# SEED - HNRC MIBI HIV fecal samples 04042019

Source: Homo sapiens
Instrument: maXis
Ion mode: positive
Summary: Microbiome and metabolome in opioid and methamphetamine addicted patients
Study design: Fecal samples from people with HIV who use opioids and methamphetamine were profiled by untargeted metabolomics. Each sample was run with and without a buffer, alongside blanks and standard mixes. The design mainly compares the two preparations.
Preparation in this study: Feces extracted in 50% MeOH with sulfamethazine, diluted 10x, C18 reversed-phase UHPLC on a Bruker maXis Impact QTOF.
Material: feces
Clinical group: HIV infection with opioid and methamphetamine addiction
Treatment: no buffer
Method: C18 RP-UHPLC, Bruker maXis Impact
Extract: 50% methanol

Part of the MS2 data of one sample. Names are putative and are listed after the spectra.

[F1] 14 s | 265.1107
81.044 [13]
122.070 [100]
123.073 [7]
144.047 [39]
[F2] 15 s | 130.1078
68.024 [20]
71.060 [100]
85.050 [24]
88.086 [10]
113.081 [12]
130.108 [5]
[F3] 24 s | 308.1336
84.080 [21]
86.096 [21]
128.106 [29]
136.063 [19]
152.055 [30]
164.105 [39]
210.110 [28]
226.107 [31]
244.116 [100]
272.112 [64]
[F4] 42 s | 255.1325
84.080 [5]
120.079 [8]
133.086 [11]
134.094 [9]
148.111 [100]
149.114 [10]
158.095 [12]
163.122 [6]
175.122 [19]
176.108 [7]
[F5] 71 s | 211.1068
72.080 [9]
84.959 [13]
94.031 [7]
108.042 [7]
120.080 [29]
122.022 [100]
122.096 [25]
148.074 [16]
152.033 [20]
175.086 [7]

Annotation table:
F1 (265.1107): Level 2: Thiamine | C12H17N4OS | [M]+ | Cc1ncc(C[n+]2csc(CCO)c2C)c(=N)[nH]1
F2 (130.1078): Composition C4H12N5+; not identified further.
F3 (308.1336): Composition C12H22NO8+; not identified further.
F4 (255.1325): C12H19N2O4+; most likely C12H18N2O4 as [M+H]+. No structure assigned.
Possible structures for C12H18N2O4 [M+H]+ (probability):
- pyrraline, NC(CCCCn1c(C=O)ccc1CO)C(=O)O: 0.30
- none of these: 0.70
F5 (211.1068): C10H15N2O3+; most likely C10H14N2O3 as [M+H]+. No structure assigned.
